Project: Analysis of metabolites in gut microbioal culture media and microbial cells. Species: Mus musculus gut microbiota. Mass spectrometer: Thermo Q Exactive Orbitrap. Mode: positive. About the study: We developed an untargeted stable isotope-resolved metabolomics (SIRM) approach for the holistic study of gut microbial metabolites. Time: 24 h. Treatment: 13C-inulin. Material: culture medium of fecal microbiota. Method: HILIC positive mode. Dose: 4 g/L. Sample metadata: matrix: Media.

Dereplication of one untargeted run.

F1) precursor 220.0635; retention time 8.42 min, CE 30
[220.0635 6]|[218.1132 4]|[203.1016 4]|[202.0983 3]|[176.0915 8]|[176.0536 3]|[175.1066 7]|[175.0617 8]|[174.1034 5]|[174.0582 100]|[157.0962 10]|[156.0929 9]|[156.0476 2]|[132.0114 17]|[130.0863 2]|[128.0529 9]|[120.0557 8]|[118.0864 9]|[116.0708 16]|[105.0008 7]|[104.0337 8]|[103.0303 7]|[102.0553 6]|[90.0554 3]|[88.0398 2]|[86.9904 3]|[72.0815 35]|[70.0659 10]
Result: C8H14NO4S+; most likely C8H13NO4S as [M+H]+. No structure assigned. Class: Carboxylic acids and derivatives.
Peak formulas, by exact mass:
m/z 70.0659 C4H8N+
m/z 72.0815 C4H10N+
m/z 102.0553 C4H8NO2+
m/z 104.0337 C3H6NO3+
m/z 105.0008 C3H5O2S+
m/z 116.0708 C5H10NO2+
m/z 118.0864 C5H12NO2+
m/z 128.0529 C6H10NS+
m/z 132.0114 C4H6NO2S+
m/z 174.0582 C7H12NO2S+
m/z 176.0915 C7H14NO4+
m/z 220.0635 C8H14NO4S+ (precursor)
Candidates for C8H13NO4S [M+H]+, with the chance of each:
CC1(C)SCC(C(=O)O)NC1C(=O)O (in silico): 12%
CCC(C(=O)O)C1NC(C(=O)O)CS1 (in silico): 3%
other: 85%

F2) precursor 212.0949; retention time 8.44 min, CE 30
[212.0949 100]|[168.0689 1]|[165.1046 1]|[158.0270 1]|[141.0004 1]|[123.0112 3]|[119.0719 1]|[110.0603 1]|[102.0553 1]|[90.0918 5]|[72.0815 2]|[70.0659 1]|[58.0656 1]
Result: The ion is C7H18NO4S+. Class: Organic sulfonic acids and derivatives.
Peak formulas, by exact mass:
m/z 58.0656 C3H8N+
m/z 70.0659 C4H8N+
m/z 72.0815 C4H10N+
m/z 90.0918 C4H12NO+
m/z 102.0553 C4H8NO2+
m/z 110.0603 C6H8NO+
m/z 123.0112 C3H7O3S+
m/z 168.0689 C5H14NO3S+
m/z 212.0949 C7H18NO4S+ (precursor)

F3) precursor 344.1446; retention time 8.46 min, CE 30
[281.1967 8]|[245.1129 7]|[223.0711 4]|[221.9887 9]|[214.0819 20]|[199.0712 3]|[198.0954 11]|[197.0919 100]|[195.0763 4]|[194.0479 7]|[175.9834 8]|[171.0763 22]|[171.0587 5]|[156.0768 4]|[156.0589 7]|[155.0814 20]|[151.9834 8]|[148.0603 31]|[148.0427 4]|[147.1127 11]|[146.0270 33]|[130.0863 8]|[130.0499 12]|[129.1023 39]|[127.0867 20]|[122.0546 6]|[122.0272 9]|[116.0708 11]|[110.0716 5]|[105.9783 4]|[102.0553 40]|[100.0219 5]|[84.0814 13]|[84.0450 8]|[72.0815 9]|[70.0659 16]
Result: C14H22N3O7+; most likely C14H21N3O7 as [M+H]+. No structure assigned.
Peak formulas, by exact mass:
m/z 70.0659 C4H8N+
m/z 72.0815 C4H10N+
m/z 84.0450 C4H6NO+
m/z 84.0814 C5H10N+
m/z 102.0553 C4H8NO2+
m/z 110.0716 C5H8N3+
m/z 116.0708 C5H10NO2+
m/z 127.0867 C6H11N2O+
m/z 129.1023 C6H13N2O+
m/z 130.0499 C5H8NO3+
m/z 130.0863 C6H12NO2+
m/z 147.1127 C6H15N2O2+
m/z 148.0603 C5H10NO4+
m/z 151.9834 C2H2NO7+
m/z 155.0814 C7H11N2O2+
m/z 171.0763 C7H11N2O3+
m/z 175.9834 C4H2NO7+
m/z 197.0919 C9H13N2O3+
m/z 214.0819 C8H12N3O4+
m/z 245.1129 C10H17N2O5+

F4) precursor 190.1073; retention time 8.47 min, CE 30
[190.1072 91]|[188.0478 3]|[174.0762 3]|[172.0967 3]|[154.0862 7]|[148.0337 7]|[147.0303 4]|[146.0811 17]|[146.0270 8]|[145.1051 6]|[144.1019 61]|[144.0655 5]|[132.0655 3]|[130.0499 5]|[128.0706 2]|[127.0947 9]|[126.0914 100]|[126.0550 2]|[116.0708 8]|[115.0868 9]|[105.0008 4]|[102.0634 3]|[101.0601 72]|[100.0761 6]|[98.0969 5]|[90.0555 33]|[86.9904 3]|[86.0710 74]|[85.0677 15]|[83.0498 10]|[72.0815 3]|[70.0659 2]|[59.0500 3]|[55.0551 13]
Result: The ion is C8H16NO4+. Class: Carboxylic acids and derivatives.
Peak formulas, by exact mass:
m/z 55.0551 C4H7+
m/z 83.0498 C5H7O+
m/z 90.0555 C3H8NO2+
m/z 98.0969 C6H12N+
m/z 100.0761 C5H10NO+
m/z 101.0601 C5H9O2+
m/z 116.0708 C5H10NO2+
m/z 126.0914 C7H12NO+
m/z 130.0499 C5H8NO3+
m/z 144.0655 C6H10NO3+
m/z 144.1019 C7H14NO2+
m/z 146.0811 C6H12NO3+
m/z 154.0862 C8H12NO2+
m/z 190.1072 C8H16NO4+ (precursor)

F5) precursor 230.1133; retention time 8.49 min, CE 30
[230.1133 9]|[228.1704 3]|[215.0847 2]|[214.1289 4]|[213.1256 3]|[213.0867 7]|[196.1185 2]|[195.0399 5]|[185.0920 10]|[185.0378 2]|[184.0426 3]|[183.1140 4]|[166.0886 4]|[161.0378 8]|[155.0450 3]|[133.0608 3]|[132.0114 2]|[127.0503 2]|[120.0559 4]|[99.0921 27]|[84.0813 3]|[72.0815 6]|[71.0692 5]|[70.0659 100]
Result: C9H16N3O4+; most likely C9H15N3O4 as [M+H]+. No structure assigned.
Peak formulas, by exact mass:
m/z 70.0659 C4H8N+
m/z 72.0815 C4H10N+
m/z 99.0921 C5H11N2+
m/z 185.0920 C8H13N2O3+
m/z 213.0867 C9H13N2O4+
m/z 230.1133 C9H16N3O4+ (precursor)
Candidates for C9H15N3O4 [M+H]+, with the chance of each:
prolylasparagine, NC(=O)CC(NC(=O)C1CCCN1)C(=O)O: 18%
other: 82%

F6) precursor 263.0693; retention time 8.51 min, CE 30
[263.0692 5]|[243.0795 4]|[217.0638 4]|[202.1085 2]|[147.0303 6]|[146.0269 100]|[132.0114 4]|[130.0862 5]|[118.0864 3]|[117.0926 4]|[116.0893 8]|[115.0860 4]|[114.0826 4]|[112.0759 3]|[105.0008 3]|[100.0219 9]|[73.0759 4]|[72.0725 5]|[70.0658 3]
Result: C9H15N2O5S+; most likely C9H14N2O5S as [M+H]+. No structure assigned. Class: Carboxylic acids and derivatives.
Peak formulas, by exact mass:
m/z 73.0759 C3H9N2+
m/z 100.0219 C4H6NS+
m/z 130.0862 C6H12NO2+
m/z 146.0269 C5H8NO2S+
m/z 263.0692 C9H15N2O5S+ (precursor)
Candidates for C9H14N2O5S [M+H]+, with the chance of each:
CC(NC(=O)C1(C)NC(C(=O)O)CS1)C(=O)O (in silico): 19%
other: 81%

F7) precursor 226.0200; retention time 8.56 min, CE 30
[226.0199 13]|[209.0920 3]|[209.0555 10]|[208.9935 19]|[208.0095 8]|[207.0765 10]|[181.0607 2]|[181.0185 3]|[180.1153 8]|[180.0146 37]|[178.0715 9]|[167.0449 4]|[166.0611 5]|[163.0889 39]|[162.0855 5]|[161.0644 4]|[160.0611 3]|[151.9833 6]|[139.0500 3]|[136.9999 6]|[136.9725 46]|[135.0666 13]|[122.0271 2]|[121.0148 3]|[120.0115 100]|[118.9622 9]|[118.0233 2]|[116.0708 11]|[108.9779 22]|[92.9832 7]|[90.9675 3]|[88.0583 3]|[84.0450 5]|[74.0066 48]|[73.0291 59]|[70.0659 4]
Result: C6H12NO4S2+; most likely C6H11NO4S2 as [M+H]+. No structure assigned. Class: Carboxylic acids and derivatives.
Peak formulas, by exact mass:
m/z 70.0659 C4H8N+
m/z 73.0291 C3H5O2+
m/z 74.0066 C2H4NS+
m/z 84.0450 C4H6NO+
m/z 92.9832 C2H5S2+
m/z 108.9779 C2H5OS2+
m/z 116.0708 C5H10NO2+
m/z 118.9622 C3H3OS2+
m/z 120.0115 C3H6NO2S+
m/z 136.9725 C3H5O2S2+
m/z 151.9833 C3H6NO2S2+
m/z 180.0146 C5H10NO2S2+
m/z 208.0095 C6H10NO3S2+
m/z 208.9935 C6H9O4S2+
m/z 226.0199 C6H12NO4S2+ (precursor)
Candidates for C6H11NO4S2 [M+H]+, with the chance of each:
2-amino-3-(2-formyloxyethyldisulfanyl)propanoic acid, NC(CSSCCOC=O)C(=O)O: 15%
2-amino-3-(2-carboxyethyldisulfanyl)propanoic acid, NC(CSSCCC(=O)O)C(=O)O (in silico): 6%
2-amino-3-(1-carboxyethyldisulfanyl)propanoic acid, CC(SSCC(N)C(=O)O)C(=O)O: 5%
other: 74%

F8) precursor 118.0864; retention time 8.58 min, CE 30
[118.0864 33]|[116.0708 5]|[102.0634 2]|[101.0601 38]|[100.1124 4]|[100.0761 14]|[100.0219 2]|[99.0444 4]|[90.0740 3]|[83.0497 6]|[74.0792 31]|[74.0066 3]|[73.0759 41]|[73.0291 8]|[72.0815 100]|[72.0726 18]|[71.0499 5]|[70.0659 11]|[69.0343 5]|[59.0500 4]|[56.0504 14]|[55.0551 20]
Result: The ion is C5H12NO2+.
Peak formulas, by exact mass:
m/z 55.0551 C4H7+
m/z 56.0504 C3H6N+
m/z 69.0343 C4H5O+
m/z 70.0659 C4H8N+
m/z 71.0499 C4H7O+
m/z 72.0815 C4H10N+
m/z 73.0291 C3H5O2+
m/z 83.0497 C5H7O+
m/z 100.0761 C5H10NO+
m/z 101.0601 C5H9O2+
m/z 118.0864 C5H12NO2+ (precursor)

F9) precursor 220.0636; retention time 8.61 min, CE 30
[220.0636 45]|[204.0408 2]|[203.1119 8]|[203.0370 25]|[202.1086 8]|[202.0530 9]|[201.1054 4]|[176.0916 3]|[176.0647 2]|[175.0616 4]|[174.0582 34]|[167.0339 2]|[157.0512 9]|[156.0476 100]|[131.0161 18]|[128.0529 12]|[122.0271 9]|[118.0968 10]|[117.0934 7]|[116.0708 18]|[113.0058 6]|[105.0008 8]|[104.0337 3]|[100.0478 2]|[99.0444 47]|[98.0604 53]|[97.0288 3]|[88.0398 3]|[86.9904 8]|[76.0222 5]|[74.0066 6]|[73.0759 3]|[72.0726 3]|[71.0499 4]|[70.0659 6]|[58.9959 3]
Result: C8H14NO4S+; most likely C8H13NO4S as [M+H]+. No structure assigned. Class: Carboxylic acids and derivatives.
Peak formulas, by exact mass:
m/z 70.0659 C4H8N+
m/z 71.0499 C4H7O+
m/z 74.0066 C2H4NS+
m/z 76.0222 C2H6NS+
m/z 86.9904 C3H3OS+
m/z 98.0604 C5H8NO+
m/z 99.0444 C5H7O2+
m/z 105.0008 C3H5O2S+
m/z 113.0058 C5H5OS+
m/z 116.0708 C5H10NO2+
m/z 122.0271 C3H8NO2S+
m/z 128.0529 C6H10NS+
m/z 131.0161 C5H7O2S+
m/z 156.0476 C7H10NOS+
m/z 174.0582 C7H12NO2S+
m/z 202.0530 C8H12NO3S+
m/z 203.0370 C8H11O4S+
m/z 220.0636 C8H14NO4S+ (precursor)
Candidates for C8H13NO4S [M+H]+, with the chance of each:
O=C(O)CCCC1NC(C(=O)O)CS1 (in silico): 13%
other: 87%

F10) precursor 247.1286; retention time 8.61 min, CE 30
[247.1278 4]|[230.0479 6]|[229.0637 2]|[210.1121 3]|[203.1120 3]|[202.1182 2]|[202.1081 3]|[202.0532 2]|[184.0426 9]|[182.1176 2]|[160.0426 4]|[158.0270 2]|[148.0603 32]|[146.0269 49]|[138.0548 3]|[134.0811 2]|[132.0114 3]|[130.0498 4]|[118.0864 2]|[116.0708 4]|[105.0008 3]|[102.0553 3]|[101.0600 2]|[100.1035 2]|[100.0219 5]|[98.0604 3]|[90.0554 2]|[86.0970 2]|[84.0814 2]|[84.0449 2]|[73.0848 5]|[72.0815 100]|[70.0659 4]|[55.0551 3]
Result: C10H19N2O5+; most likely C10H18N2O5 as [M+H]+. No structure assigned. Class: Carboxylic acids and derivatives.
Peak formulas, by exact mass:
m/z 70.0659 C4H8N+
m/z 72.0815 C4H10N+
m/z 130.0498 C5H8NO3+
m/z 148.0603 C5H10NO4+
m/z 247.1278 C10H19N2O5+ (precursor)

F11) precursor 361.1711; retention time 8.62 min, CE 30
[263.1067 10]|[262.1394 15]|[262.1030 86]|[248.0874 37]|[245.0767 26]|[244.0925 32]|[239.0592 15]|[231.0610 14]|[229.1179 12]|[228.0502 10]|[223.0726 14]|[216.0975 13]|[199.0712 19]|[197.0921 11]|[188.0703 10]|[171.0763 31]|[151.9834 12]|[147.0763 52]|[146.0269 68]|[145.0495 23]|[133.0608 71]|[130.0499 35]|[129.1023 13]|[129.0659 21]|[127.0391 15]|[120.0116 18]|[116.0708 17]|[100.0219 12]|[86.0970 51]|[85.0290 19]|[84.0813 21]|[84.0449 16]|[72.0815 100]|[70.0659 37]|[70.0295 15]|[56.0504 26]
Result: The ion is C14H25N4O7+. Another ion of the same compound would help confirm this.
Peak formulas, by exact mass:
m/z 56.0504 C3H6N+
m/z 70.0295 C3H4NO+
m/z 70.0659 C4H8N+
m/z 72.0815 C4H10N+
m/z 84.0449 C4H6NO+
m/z 84.0813 C5H10N+
m/z 85.0290 C4H5O2+
m/z 86.0970 C5H12N+
m/z 116.0708 C5H10NO2+
m/z 127.0391 C6H7O3+
m/z 129.0659 C5H9N2O2+
m/z 129.1023 C6H13N2O+
m/z 130.0499 C5H8NO3+
m/z 133.0608 C4H9N2O3+
m/z 145.0495 C6H9O4+
m/z 147.0763 C5H11N2O3+
m/z 151.9834 C2H2NO7+
m/z 171.0763 C7H11N2O3+
m/z 188.0703 C11H10NO2+
m/z 197.0921 C9H13N2O3+
m/z 199.0712 C8H11N2O4+
m/z 216.0975 C8H14N3O4+
m/z 228.0502 C9H10NO6+
m/z 229.1179 C10H17N2O4+
m/z 231.0610 C8H11N2O6+
m/z 244.0925 C9H14N3O5+
m/z 245.0767 C9H13N2O6+
m/z 248.0874 C8H14N3O6+
m/z 262.1030 C9H16N3O6+
m/z 262.1394 C10H20N3O5+

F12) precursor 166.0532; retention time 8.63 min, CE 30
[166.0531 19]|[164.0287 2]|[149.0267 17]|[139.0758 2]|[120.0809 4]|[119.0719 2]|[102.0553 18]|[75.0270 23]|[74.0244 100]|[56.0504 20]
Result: Methionine sulfoxide, C5H11NO3S, [M+H]+, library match (level 2). SMILES O=S(C)CCC(N)C(=O)O. Compound class: Organic acids and derivatives / Carboxylic acids and derivatives.
Peak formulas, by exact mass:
m/z 56.0504 C3H6N+
m/z 74.0244 C2H4NO2+
m/z 102.0553 C4H8NO2+ (*CCC(N)C(=O)O)
m/z 149.0267 C5H9O3S+
m/z 166.0531 C5H12NO3S+ (precursor)

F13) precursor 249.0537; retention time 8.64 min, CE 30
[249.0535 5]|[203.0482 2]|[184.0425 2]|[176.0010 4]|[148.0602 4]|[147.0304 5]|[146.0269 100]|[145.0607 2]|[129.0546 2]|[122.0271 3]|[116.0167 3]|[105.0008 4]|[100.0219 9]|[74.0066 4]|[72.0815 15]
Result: C8H13N2O5S+; most likely C8H12N2O5S as [M+H]+. No structure assigned. Class: Carboxylic acids and derivatives.
Peak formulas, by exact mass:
m/z 72.0815 C4H10N+
m/z 74.0066 C2H4NS+
m/z 100.0219 C4H6NS+
m/z 146.0269 C5H8NO2S+
m/z 249.0535 C8H13N2O5S+ (precursor)
Candidates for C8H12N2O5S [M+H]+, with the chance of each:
CC1(C(=O)NCC(=O)O)NC(C(=O)O)CS1 (in silico): 16%
O=C(O)CNC(=O)C1CSCC(C(=O)O)N1 (in silico): 3%
other: 81%

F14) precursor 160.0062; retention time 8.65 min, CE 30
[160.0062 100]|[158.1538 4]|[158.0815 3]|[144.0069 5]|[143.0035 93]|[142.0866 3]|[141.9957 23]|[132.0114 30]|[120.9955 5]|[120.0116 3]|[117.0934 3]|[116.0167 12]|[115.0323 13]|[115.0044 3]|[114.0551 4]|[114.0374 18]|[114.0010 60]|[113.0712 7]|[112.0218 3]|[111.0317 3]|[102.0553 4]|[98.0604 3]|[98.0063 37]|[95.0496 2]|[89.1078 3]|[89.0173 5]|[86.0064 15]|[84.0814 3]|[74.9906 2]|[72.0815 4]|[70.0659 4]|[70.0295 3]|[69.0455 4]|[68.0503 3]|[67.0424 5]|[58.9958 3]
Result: The ion is C5H6NO3S+.
Peak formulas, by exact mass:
m/z 86.0064 C3H4NS+
m/z 98.0063 C4H4NS+
m/z 114.0010 C4H4NOS+
m/z 116.0167 C4H6NOS+
m/z 120.9955 C3H5O3S+
m/z 132.0114 C4H6NO2S+
m/z 141.9957 C5H4NO2S+
m/z 143.0035 C5H5NO2S+•
m/z 160.0062 C5H6NO3S+ (precursor)

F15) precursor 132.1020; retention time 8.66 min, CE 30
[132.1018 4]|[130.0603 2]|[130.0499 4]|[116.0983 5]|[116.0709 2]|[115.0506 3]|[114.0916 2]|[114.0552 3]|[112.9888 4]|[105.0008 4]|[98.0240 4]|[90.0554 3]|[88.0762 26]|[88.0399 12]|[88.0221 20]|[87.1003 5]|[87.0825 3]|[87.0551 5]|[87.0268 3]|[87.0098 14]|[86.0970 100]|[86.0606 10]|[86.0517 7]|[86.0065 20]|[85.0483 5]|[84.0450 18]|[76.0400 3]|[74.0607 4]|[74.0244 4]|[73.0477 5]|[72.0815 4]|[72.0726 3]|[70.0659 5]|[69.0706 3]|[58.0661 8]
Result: The ion is C6H14NO2+. Class: Carboxylic acids and derivatives. May be an in-source fragment.
Peak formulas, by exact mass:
m/z 58.0661 C3H8N+
m/z 70.0659 C4H8N+
m/z 72.0815 C4H10N+
m/z 84.0450 C4H6NO+
m/z 86.0606 C4H8NO+
m/z 86.0970 C5H12N+
m/z 88.0399 C3H6NO2+
m/z 88.0762 C4H10NO+
m/z 132.1018 C6H14NO2+ (precursor)

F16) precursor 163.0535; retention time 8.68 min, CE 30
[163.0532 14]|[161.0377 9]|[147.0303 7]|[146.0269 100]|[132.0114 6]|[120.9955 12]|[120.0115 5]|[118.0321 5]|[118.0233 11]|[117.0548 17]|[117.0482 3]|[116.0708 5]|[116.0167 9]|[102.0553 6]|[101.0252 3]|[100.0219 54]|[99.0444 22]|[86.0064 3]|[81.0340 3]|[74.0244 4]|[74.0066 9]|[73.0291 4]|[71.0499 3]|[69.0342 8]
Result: The ion is C5H11N2O2S+. Class: Carboxylic acids and derivatives.
Peak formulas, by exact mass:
m/z 69.0342 C4H5O+
m/z 73.0291 C3H5O2+
m/z 74.0066 C2H4NS+
m/z 99.0444 C5H7O2+
m/z 100.0219 C4H6NS+
m/z 102.0553 C4H8NO2+
m/z 116.0167 C4H6NOS+
m/z 116.0708 C5H10NO2+
m/z 118.0321 C4H8NOS+
m/z 120.0115 C3H6NO2S+
m/z 132.0114 C4H6NO2S+
m/z 146.0269 C5H8NO2S+
m/z 163.0532 C5H11N2O2S+ (precursor)
Candidates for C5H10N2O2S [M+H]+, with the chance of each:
2-amino-3-(2-iminoethylsulfanyl)propanoic acid, N=CCSCC(N)C(=O)O: 15%
NCC1NC(C(=O)O)CS1 (in silico): 5%
other: 80%

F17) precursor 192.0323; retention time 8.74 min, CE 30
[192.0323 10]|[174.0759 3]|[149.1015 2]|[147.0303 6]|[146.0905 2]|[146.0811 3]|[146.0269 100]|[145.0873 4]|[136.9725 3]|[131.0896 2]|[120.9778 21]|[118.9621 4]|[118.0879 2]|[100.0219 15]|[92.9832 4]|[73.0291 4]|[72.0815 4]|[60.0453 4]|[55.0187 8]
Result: C6H10NO4S+; most likely C6H9NO4S as [M+H]+. No structure assigned. Class: Carboxylic acids and derivatives.
Peak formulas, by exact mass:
m/z 55.0187 C3H3O+
m/z 72.0815 C4H10N+
m/z 73.0291 C3H5O2+
m/z 100.0219 C4H6NS+
m/z 146.0269 C5H8NO2S+
m/z 192.0323 C6H10NO4S+ (precursor)
Candidates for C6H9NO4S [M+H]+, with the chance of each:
thiomorpholine-2,5-dicarboxylic acid, O=C(O)C1CSC(C(=O)O)CN1: 22%
2-methyl-1,3-thiazolidine-2,4-dicarboxylic acid, CC1(C(=O)O)NC(C(=O)O)CS1: 22%
thiomorpholine-3,5-dicarboxylic acid, O=C(O)C1CSCC(C(=O)O)N1: 6%
2-(carboxymethyl)-1,3-thiazolidine-4-carboxylic acid, O=C(O)CC1NC(C(=O)O)CS1: 4%
other: 46%

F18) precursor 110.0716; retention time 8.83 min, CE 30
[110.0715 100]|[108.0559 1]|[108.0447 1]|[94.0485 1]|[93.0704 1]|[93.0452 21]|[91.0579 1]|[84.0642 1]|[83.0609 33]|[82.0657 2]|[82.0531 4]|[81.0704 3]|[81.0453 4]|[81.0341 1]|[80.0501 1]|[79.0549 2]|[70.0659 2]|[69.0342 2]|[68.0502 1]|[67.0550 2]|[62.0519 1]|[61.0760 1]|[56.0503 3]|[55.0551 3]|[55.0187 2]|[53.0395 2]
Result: The ion is C5H8N3+.
Peak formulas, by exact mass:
m/z 53.0395 C4H5+
m/z 55.0551 C4H7+
m/z 56.0503 C3H6N+
m/z 70.0659 C4H8N+
m/z 81.0453 C4H5N2+
m/z 83.0609 C4H7N2+
m/z 93.0452 C5H5N2+
m/z 110.0715 C5H8N3+ (precursor)
